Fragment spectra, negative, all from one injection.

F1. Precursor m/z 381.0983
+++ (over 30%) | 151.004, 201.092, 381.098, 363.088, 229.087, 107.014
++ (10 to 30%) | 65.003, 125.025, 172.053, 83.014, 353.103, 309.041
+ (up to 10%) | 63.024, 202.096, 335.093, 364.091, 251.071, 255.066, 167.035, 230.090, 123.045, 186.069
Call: The ion is C21H17O7-. (p = 1.00). Collision energy 27.5.
Peak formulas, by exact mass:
- 381.098: C21H17O7- precursor
- 363.088: C21H15O6-
- 335.093: C20H15O5-
- 309.041: C17H9O6-
- 255.066: C15H11O4-
- 251.071: C16H11O3-
- 229.087: C14H13O3-
- 201.092: C13H13O2-
- 172.053: C11H8O2-•
- 167.035: C8H7O4-
- 125.025: C6H5O3-
- 123.045: C7H7O2-
- 83.014: C4H3O2-
- 65.003: C4HO-
- 63.024: C5H3-

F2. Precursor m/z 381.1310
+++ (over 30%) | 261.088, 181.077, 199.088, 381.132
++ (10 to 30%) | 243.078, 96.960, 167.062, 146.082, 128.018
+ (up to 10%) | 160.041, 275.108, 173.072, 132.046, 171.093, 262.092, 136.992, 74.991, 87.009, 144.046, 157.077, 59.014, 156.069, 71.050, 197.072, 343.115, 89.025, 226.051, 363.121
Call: Ion C17H21N2O8-, likely [M-H]- of C17H22N2O8; structure open. (p = 0.90). Collision energy 27.5.
Candidates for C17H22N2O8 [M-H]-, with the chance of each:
- NC(Cc1c(C2(O)OC(CO)C(O)C(O)C2O)[nH]c2ccccc12)C(=O)O, p=0.15
- other, p=0.85
Peak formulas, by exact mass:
- 381.132: C17H21N2O8- precursor
- 363.121: C17H19N2O7-
- 343.115: C14H19N2O8-
- 261.088: C13H13N2O4-
- 243.078: C13H11N2O3-
- 199.088: C12H11N2O-
- 197.072: C12H9N2O-
- 181.077: C12H9N2-
- 173.072: C10H9N2O-
- 171.093: C11H11N2-
- 167.062: C11H7N2-
- 160.041: C9H6NO2-
- 157.077: C10H9N2-
- 146.082: C6H12NO3-
- 144.046: C9H6NO-
- 132.046: C8H6NO-
- 89.025: C3H5O3-
- 87.009: C3H3O3-
- 71.050: C4H7O-
- 59.014: C2H3O2-

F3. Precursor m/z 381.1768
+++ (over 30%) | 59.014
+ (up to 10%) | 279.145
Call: The ion is C16H29O10-. (p = 0.99). Collision energy 27.5.
Peak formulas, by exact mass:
- 279.145: C12H23O7-
- 59.014: C2H3O2-

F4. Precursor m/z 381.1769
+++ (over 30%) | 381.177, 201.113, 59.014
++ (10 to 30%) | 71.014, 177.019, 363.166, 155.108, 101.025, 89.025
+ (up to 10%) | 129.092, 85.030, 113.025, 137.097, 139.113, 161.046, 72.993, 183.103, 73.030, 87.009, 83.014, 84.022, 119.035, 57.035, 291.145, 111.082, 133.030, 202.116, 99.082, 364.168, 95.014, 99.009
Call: Ion C16H29O10-, likely [M-H]- of C16H30O10; structure open. (p = 0.93). Collision energy 27.5.
Peak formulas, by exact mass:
- 381.177: C16H29O10- precursor
- 363.166: C16H27O9-
- 291.145: C13H23O7-
- 201.113: C10H17O4-
- 183.103: C10H15O3-
- 177.019: C9H5O4-
- 161.046: C6H9O5-
- 155.108: C9H15O2-
- 139.113: C9H15O-
- 137.097: C9H13O-
- 133.030: C8H5O2-
- 129.092: C7H13O2-
- 119.035: C4H7O4-
- 113.025: C5H5O3-
- 111.082: C7H11O-
- 101.025: C4H5O3-
- 99.082: C6H11O-
- 99.009: C4H3O3-
- 95.014: C5H3O2-
- 89.025: C3H5O3-
- 87.009: C3H3O3-
- 85.030: C4H5O2-
- 83.014: C4H3O2-
- 73.030: C3H5O2-
- 72.993: C2HO3-
- 71.014: C3H3O2-
- 59.014: C2H3O2-
- 57.035: C3H5O-

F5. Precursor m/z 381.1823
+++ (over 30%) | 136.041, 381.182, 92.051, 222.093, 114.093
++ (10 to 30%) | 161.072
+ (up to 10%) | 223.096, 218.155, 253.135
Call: Ion C22H25N2O4-, likely [M-H]- of C22H26N2O4; structure open. Likely class: Carboxylic acids and derivatives. (p = 1.00). Collision energy 27.5.
Peak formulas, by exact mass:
- 381.182: C22H25N2O4- precursor
- 253.135: C16H17N2O-
- 222.093: C15H12NO-
- 218.155: C14H20NO-
- 161.072: C9H9N2O-
- 136.041: C7H6NO2-
- 114.093: C6H12NO-
- 92.051: C6H6N-

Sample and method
Study organism: Juncus setchuensis
Instrument: Q Exactive
Study: Reference metabolome of Juncus setchuensis, several tissues, redundant spectra removed
